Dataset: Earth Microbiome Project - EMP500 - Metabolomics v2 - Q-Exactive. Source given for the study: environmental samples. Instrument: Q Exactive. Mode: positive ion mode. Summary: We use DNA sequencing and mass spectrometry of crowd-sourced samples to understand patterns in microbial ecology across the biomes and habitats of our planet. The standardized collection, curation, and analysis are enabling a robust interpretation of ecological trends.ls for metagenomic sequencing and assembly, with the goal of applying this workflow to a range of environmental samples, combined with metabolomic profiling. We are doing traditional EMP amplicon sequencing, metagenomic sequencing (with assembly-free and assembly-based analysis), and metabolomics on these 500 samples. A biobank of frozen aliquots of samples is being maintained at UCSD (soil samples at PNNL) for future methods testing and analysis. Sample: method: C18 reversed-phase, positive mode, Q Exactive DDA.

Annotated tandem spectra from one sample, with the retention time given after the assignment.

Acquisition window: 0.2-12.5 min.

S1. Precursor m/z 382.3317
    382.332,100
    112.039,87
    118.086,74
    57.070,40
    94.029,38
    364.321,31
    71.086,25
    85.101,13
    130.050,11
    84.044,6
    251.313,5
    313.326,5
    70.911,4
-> C23H44NO3+; most likely C23H43NO3 as [M+H]+. No structure assigned. (p = 0.74). It comes off at 8.6 min.
Assigned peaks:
  57.070: C4H9+
  71.086: C5H11+
  84.044: C4H6NO+
  85.101: C6H13+
  94.029: C5H4NO+
  112.039: C5H6NO2+
  118.086: C5H12NO2+
  130.050: C5H8NO3+
  364.321: C23H42NO2+ (H2O lost)
  382.332: C23H44NO3+ precursor

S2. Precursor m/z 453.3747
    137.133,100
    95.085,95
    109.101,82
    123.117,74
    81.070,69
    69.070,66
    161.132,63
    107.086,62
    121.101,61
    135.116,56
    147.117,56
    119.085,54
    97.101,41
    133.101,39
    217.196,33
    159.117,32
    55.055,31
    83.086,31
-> Ion formula C31H49O2+; adduct and structure open. (p = 1.00). It comes off at 8.2 min.
Assigned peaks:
  55.055: C4H7+
  69.070: C5H9+
  81.070: C6H9+
  83.086: C6H11+
  95.085: C7H11+
  97.101: C7H13+
  107.086: C8H11+
  109.101: C8H13+
  119.085: C9H11+
  123.117: C9H15+
  133.101: C10H13+
  137.133: C10H17+
  147.117: C11H15+
  159.117: C12H15+
  161.132: C12H17+

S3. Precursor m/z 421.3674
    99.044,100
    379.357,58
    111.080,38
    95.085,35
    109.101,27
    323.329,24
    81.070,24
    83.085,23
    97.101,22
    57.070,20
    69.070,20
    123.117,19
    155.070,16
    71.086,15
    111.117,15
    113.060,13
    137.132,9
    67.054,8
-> Ion formula C27H49O3+; adduct and structure open. (p = 0.91). It comes off at 9.0 min.
Assigned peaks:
  57.070: C4H9+
  67.054: C5H7+
  69.070: C5H9+
  71.086: C5H11+
  81.070: C6H9+
  83.085: C6H11+
  95.085: C7H11+
  97.101: C7H13+
  99.044: C5H7O2+
  109.101: C8H13+
  111.080: C7H11O+
  111.117: C8H15+
  113.060: C6H9O2+
  123.117: C9H15+
  137.132: C10H17+
  155.070: C8H11O3+
  379.357: C25H47O2+ (C2H2O lost)

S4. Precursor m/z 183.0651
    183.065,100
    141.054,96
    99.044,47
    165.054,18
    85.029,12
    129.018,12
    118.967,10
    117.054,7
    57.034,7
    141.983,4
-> Ion formula C9H11O4+; adduct and structure open. (p = 1.00). It comes off at 9.6 min.
Assigned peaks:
  57.034: C3H5O+
  85.029: C4H5O2+ (C5H6O2 lost)
  99.044: C5H7O2+ (C4H4O2 lost)
  117.054: C5H9O3+ (C4H2O lost)
  129.018: C5H5O4+ (C4H6 lost)
  141.054: C7H9O3+ (C2H2O lost)
  165.054: C9H9O3+ (H2O lost)
  183.065: C9H11O4+ precursor

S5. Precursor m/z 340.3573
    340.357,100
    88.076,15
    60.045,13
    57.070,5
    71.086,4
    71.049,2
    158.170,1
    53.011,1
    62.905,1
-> C22H46NO+; most likely C22H45NO as [M+H]+. No structure assigned. (p = 0.93). It comes off at 9.4 min.
Candidates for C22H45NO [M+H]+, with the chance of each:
  0.47 N-octadecylbutanamide, CCCCCCCCCCCCCCCCCCNC(=O)CCC
  0.04 2-methyl-N-octadecylpropanamide, CCCCCCCCCCCCCCCCCCNC(=O)C(C)C
  0.49 not listed
Assigned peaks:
  57.070: C4H9+
  60.045: C2H6NO+
  71.049: C4H7O+
  71.086: C5H11+
  88.076: C4H10NO+
  340.357: C22H46NO+ precursor

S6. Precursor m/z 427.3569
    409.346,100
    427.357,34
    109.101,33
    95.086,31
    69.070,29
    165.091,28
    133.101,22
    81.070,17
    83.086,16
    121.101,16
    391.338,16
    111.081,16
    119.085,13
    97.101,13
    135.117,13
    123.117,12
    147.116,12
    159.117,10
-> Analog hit: cholestan-6-oxo-3,5-diol (LMST01010126) | CC(C)CCCC(C)C1CCC2C3CC(=O)C4(O)CC(O)CCC4(C)C3CCC12C | [M+H-H2O]+ | delta +26.0157 | +C2H2. (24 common, 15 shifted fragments) That gives C29H47O2+. Suggests C2H2 more (two carbons and a double bond). Treat the relationship as a lead only. It comes off at 8.6 min.
Assigned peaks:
  69.070: C5H9+
  81.070: C6H9+
  83.086: C6H11+
  95.086: C7H11+
  97.101: C7H13+
  109.101: C8H13+
  119.085: C9H11+
  123.117: C9H15+
  133.101: C10H13+
  147.116: C11H15+
  159.117: C12H15+
  409.346: C29H45O+ (H2O lost)
  427.357: C29H47O2+ precursor

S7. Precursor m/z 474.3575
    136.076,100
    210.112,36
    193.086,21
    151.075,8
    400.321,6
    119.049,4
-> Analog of FA 18:1 amide of tyrosine; mass difference +28.0313, +C2H4. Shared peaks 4, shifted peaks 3. Likely C29H47NO4, observed as [M+H]+. Most simply C2H4 more (chain two carbons longer, or two methyls), position undetermined. Treat the relationship as a lead only. It comes off at 8.4 min.
Assigned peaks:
  119.049: C8H7O+
  136.076: C8H10NO+
  151.075: C9H11O2+
  193.086: C11H13O3+
  210.112: C11H16NO3+

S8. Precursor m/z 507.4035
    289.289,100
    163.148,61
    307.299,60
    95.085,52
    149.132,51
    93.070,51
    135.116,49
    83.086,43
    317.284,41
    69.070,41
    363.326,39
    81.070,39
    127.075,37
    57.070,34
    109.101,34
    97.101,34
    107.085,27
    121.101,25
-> Best ion formula, uncertain: C31H55O5+. (p = 0.69). It comes off at 9.0 min.
Assigned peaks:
  57.070: C4H9+
  69.070: C5H9+
  81.070: C6H9+
  83.086: C6H11+
  93.070: C7H9+
  95.085: C7H11+
  97.101: C7H13+
  107.085: C8H11+
  109.101: C8H13+
  127.075: C7H11O2+
  149.132: C11H17+
  163.148: C12H19+
  289.289: C21H37+
  307.299: C21H39O+
  317.284: C22H37O+
  363.326: C24H43O2+

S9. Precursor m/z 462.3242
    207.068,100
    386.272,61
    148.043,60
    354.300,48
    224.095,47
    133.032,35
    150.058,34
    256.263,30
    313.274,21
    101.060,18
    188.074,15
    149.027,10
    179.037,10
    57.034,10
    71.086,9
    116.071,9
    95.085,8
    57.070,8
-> Best ion formula, uncertain: C24H48NO5S+. Class: Carboxylic acids and derivatives. (p = 0.85). It comes off at 7.6 min.
Assigned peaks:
  57.034: C3H5O+
  57.070: C4H9+
  71.086: C5H11+
  95.085: C7H11+
  101.060: C5H9O2+
  116.071: C5H10NO2+
  133.032: C5H9O2S+
  148.043: C5H10NO2S+
  149.027: C5H9O3S+
  150.058: C5H12NO2S+
  179.037: C6H11O4S+
  188.074: C8H14NO2S+
  207.068: C8H15O4S+
  224.095: C8H18NO4S+
  256.263: C16H34NO+
  313.274: C19H37O3+
  354.300: C21H40NO3+
  386.272: C21H40NO3S+ (C3H8O2 lost)

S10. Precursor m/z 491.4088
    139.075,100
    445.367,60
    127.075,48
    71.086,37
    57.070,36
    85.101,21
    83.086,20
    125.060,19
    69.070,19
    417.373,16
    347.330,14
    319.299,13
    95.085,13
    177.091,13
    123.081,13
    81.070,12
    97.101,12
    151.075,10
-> Ion formula C31H55O4+; adduct and structure open. (p = 0.96). It comes off at 9.2 min.
Assigned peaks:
  57.070: C4H9+
  69.070: C5H9+
  71.086: C5H11+
  81.070: C6H9+
  83.086: C6H11+
  85.101: C6H13+
  95.085: C7H11+
  97.101: C7H13+
  123.081: C8H11O+
  125.060: C7H9O2+
  127.075: C7H11O2+
  139.075: C8H11O2+
  151.075: C9H11O2+
  177.091: C11H13O2+
  319.299: C22H39O+
  347.330: C24H43O+
  417.373: C28H49O2+ (C3H6O2 lost)
  445.367: C29H49O3+ (C2H6O lost)

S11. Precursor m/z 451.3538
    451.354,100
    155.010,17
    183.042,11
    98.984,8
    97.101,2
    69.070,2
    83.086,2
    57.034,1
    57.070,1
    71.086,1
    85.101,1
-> Ion formula C29H48NaO2+; adduct and structure open. Class: Steroids and steroid derivatives. This ion alone may not settle the call. (p = 0.97). It comes off at 8.9 min.
Assigned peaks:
  57.034: C3H5O+
  57.070: C4H9+
  69.070: C5H9+
  71.086: C5H11+
  83.086: C6H11+
  85.101: C6H13+
  97.101: C7H13+
  183.042: C10H8NaO2+
  451.354: C29H48NaO2+ precursor

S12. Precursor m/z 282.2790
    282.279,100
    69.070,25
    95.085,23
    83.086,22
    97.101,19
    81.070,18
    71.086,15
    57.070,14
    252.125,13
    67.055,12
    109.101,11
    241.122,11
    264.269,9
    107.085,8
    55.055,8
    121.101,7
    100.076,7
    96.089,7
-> Ion formula C18H36NO+; adduct and structure open. (p = 0.99). It comes off at 8.3 min.
Assigned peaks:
  55.055: C4H7+
  57.070: C4H9+
  67.055: C5H7+
  69.070: C5H9+
  71.086: C5H11+
  81.070: C6H9+
  83.086: C6H11+
  95.085: C7H11+
  97.101: C7H13+
  100.076: C5H10NO+
  107.085: C8H11+
  109.101: C8H13+
  264.269: C18H34N+ (H2O lost)
  282.279: C18H36NO+ precursor
